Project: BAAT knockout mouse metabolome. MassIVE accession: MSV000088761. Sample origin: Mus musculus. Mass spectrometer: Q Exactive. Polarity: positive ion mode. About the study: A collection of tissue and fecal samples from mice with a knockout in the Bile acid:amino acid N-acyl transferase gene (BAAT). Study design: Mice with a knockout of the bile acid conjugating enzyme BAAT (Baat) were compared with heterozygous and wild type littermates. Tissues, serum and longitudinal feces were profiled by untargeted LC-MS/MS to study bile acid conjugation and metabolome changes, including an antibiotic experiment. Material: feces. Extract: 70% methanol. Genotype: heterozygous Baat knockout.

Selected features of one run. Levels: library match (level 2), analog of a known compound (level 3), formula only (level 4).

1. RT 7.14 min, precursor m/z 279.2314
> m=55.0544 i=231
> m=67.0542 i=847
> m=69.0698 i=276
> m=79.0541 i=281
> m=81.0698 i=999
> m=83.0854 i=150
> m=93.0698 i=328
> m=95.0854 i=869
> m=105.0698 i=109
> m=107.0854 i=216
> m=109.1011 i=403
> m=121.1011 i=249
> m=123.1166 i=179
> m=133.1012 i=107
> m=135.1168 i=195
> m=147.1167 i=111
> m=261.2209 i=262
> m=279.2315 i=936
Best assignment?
Composition C18H31O2+; not identified further.
Annotated peaks: 55.0544 C4H7+ | 67.0542 C5H7+ | 69.0698 C5H9+ | 79.0541 C6H7+ | 81.0698 C6H9+ | 83.0854 C6H11+ | 93.0698 C7H9+ | 95.0854 C7H11+ | 105.0698 C8H9+ | 107.0854 C8H11+ | 109.1011 C8H13+ | 121.1011 C9H13+ | 123.1166 C9H15+ | 133.1012 C10H13+ | 135.1168 C10H15+ | 147.1167 C11H15+ | 261.2209 C18H29O+ loss of H2O | 279.2315 precursor

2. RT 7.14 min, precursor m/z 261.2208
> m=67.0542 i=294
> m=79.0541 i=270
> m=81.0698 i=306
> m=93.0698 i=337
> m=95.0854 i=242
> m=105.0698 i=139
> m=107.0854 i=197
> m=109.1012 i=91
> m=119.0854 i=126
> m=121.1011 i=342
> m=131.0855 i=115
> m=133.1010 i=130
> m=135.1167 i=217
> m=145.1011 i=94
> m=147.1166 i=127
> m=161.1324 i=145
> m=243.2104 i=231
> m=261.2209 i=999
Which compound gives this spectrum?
Composition C18H29O+; not identified further.
Annotated peaks: 67.0542 C5H7+ | 79.0541 C6H7+ | 81.0698 C6H9+ | 93.0698 C7H9+ | 95.0854 C7H11+ | 105.0698 C8H9+ | 107.0854 C8H11+ | 109.1012 C8H13+ | 119.0854 C9H11+ | 121.1011 C9H13+ | 131.0855 C10H11+ | 133.1010 C10H13+ | 135.1167 C10H15+ | 145.1011 C11H13+ | 147.1166 C11H15+ | 161.1324 C12H17+ | 243.2104 C18H27+ loss of H2O | 261.2209 precursor

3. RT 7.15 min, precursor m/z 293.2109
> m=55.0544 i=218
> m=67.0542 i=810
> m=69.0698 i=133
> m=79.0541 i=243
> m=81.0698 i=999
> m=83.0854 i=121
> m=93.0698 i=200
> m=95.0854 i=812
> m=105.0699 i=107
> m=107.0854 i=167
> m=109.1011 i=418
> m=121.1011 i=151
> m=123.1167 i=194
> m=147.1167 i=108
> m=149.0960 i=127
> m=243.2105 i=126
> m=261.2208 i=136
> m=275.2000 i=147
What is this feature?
Composition C18H29O3+; not identified further. Class: Fatty Acyls.
Annotated peaks: 55.0544 C4H7+ | 67.0542 C5H7+ | 69.0698 C5H9+ | 79.0541 C6H7+ | 81.0698 C6H9+ | 83.0854 C6H11+ | 93.0698 C7H9+ | 95.0854 C7H11+ | 105.0699 C8H9+ | 107.0854 C8H11+ | 109.1011 C8H13+ | 121.1011 C9H13+ | 123.1167 C9H15+ | 147.1167 C11H15+ | 149.0960 C10H13O+ | 275.2000 C18H27O2+ loss of H2O

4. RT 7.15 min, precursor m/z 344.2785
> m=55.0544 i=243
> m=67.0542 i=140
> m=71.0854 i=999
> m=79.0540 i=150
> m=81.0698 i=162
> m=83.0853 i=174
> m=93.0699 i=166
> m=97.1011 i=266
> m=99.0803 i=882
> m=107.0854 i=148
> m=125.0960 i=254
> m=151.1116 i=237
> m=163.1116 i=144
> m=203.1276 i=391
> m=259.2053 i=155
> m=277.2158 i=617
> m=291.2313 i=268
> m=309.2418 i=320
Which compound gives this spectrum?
Composition C19H38NO4+; not identified further. Class: Fatty Acyls.
Annotated peaks: 55.0544 C4H7+ | 67.0542 C5H7+ | 71.0854 C5H11+ | 79.0540 C6H7+ | 81.0698 C6H9+ | 83.0853 C6H11+ | 93.0699 C7H9+ | 97.1011 C7H13+ | 99.0803 C6H11O+ | 107.0854 C8H11+ | 125.0960 C8H13O+ | 151.1116 C10H15O+ | 163.1116 C11H15O+ | 203.1276 C10H19O4+ | 259.2053 C18H27O+ loss of CH11NO3 | 277.2158 C18H29O2+ loss of CH9NO2 | 291.2313 C19H31O2+ loss of 2 H2O + NH3 | 309.2418 C19H33O3+ loss of H2O + NH3

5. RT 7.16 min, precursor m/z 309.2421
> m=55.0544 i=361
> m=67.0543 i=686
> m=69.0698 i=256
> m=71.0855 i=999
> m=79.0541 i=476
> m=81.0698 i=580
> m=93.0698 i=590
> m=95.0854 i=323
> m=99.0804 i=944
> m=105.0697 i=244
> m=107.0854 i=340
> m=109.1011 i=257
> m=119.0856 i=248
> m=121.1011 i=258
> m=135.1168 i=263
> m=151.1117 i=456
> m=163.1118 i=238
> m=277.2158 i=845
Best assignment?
Composition C19H33O3+; not identified further.
Annotated peaks: 55.0544 C4H7+ | 67.0543 C5H7+ | 69.0698 C5H9+ | 71.0855 C5H11+ | 79.0541 C6H7+ | 81.0698 C6H9+ | 93.0698 C7H9+ | 95.0854 C7H11+ | 99.0804 C6H11O+ | 105.0697 C8H9+ | 107.0854 C8H11+ | 109.1011 C8H13+ | 119.0856 C9H11+ | 121.1011 C9H13+ | 135.1168 C10H15+ | 151.1117 C10H15O+ | 163.1118 C11H15O+ | 277.2158 C18H29O2+ loss of CH4O

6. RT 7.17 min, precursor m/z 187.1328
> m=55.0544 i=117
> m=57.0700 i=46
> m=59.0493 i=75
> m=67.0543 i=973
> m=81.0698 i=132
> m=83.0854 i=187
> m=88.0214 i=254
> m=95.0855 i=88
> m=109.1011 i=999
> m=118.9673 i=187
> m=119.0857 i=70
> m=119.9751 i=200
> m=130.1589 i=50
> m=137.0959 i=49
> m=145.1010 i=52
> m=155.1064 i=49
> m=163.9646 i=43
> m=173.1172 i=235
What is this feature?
Likely formula C10H18O3 ([M+H]+, ion C10H19O3+).
Annotated peaks: 55.0544 C4H7+ | 57.0700 C4H9+ | 59.0493 C3H7O+ | 67.0543 C5H7+ | 81.0698 C6H9+ | 83.0854 C6H11+ | 95.0855 C7H11+ loss of C3H8O3 | 109.1011 C8H13+ loss of C2H6O3 | 119.0857 C9H11+ loss of CH8O3 | 137.0959 C9H13O+ loss of CH6O2 | 155.1064 C9H15O2+ loss of CH4O | 173.1172 C9H17O3+ loss of CH2
Ranked candidates for C10H18O3 [M+H]+: Methyl 9-oxononanoate, COC(=O)CCCCCCCC=O 33% | something else 67%

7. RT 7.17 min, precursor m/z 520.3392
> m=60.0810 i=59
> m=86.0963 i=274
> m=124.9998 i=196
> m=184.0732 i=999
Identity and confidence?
Lipid: LPC 18:2 (C26H50NO7P, [M+H]+).
Annotated peaks: 60.0810 C3H10N+ | 86.0963 C5H12N+ | 124.9998 C2H6O4P+ | 184.0732 C5H15NO4P+

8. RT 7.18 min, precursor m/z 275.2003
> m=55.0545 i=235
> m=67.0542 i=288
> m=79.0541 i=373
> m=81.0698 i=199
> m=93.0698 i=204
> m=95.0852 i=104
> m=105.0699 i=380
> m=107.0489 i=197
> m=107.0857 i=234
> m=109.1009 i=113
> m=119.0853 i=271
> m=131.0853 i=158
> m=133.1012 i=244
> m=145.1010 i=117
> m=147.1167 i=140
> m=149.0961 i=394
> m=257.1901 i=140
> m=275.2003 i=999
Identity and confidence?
Composition C18H27O2+; not identified further.
Annotated peaks: 55.0545 C4H7+ | 67.0542 C5H7+ | 79.0541 C6H7+ | 81.0698 C6H9+ | 93.0698 C7H9+ | 95.0852 C7H11+ | 105.0699 C8H9+ | 107.0489 C7H7O+ | 107.0857 C8H11+ | 109.1009 C8H13+ | 119.0853 C9H11+ | 131.0853 C10H11+ | 133.1012 C10H13+ | 145.1010 C11H13+ | 147.1167 C11H15+ | 149.0961 C10H13O+ | 257.1901 C18H25O+ loss of H2O | 275.2003 precursor

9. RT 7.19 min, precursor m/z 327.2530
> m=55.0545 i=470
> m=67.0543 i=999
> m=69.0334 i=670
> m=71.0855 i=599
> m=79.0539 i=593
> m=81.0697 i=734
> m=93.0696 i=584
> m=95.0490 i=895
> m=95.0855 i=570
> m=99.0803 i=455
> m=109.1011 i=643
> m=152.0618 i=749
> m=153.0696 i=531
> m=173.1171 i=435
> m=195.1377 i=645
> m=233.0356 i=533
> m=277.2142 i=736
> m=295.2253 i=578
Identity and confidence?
Likely formula C19H34O4 ([M+H]+, ion C19H35O4+).
Annotated peaks: 55.0545 C4H7+ | 67.0543 C5H7+ | 69.0334 C4H5O+ | 71.0855 C5H11+ | 79.0539 C6H7+ | 81.0697 C6H9+ | 93.0696 C7H9+ | 95.0490 C6H7O+ | 95.0855 C7H11+ | 99.0803 C6H11O+ | 109.1011 C8H13+ | 173.1171 C9H17O3+ | 195.1377 C12H19O2+

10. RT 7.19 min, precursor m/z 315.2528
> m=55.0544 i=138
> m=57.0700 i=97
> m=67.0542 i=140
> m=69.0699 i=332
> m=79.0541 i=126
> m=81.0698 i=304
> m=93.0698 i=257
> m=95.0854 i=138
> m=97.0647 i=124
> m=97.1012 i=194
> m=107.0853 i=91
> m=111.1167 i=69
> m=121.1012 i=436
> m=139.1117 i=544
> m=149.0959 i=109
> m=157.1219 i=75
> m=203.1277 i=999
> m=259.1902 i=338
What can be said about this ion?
[M+H]+ of Dibutyl sebacate (C18H34O4); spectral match. CCCCOC(=O)CCCCCCCCC(=O)OCCCC.
Annotated peaks: 55.0544 C4H7+ | 57.0700 C4H9+ (piece *CCCC) | 67.0542 C5H7+ | 69.0699 C5H9+ | 79.0541 C6H7+ | 81.0698 C6H9+ | 93.0698 C7H9+ | 95.0854 C7H11+ | 97.0647 C6H9O+ | 97.1012 C7H13+ | 107.0853 C8H11+ | 111.1167 C8H15+ | 121.1012 C9H13+ | 139.1117 C9H15O+ | 149.0959 C10H13O+ | 157.1219 C9H17O2+ (piece *CCCCC(=O)OCCCC) | 203.1277 C10H19O4+ | 259.1902 C14H27O4+ (piece *OC(=O)CCCCCCCCC(=O)OCCCC)

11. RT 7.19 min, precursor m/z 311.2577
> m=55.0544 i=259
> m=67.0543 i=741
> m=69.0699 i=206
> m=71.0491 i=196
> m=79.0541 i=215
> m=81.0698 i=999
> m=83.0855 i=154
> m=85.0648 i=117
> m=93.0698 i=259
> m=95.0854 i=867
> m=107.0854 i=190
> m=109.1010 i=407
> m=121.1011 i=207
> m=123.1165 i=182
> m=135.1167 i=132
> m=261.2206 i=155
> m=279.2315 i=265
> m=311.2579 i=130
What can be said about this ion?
Composition C19H35O3+; not identified further.
Annotated peaks: 55.0544 C4H7+ | 67.0543 C5H7+ | 69.0699 C5H9+ | 71.0491 C4H7O+ | 79.0541 C6H7+ | 81.0698 C6H9+ | 83.0855 C6H11+ | 85.0648 C5H9O+ | 93.0698 C7H9+ | 95.0854 C7H11+ | 107.0854 C8H11+ | 109.1010 C8H13+ | 121.1011 C9H13+ | 123.1165 C9H15+ | 135.1167 C10H15+ | 261.2206 C18H29O+ loss of CH6O2 | 279.2315 C18H31O2+ loss of CH4O | 311.2579 precursor

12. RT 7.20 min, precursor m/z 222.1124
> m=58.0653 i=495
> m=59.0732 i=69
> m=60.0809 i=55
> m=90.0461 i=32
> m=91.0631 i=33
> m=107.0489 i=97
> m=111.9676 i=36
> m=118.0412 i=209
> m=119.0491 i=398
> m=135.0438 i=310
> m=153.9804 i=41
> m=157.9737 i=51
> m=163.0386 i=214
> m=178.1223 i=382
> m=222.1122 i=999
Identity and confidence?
Composition C12H16NO3+; not identified further.
Annotated peaks: 58.0653 C3H8N+ | 60.0809 C3H10N+ | 107.0489 C7H7O+ | 118.0412 C8H6O+• | 119.0491 C8H7O+ | 135.0438 C8H7O2+ loss of C4H9NO | 163.0386 C9H7O3+ loss of C3H9N | 178.1223 C11H16NO+ loss of CO2 | 222.1122 precursor
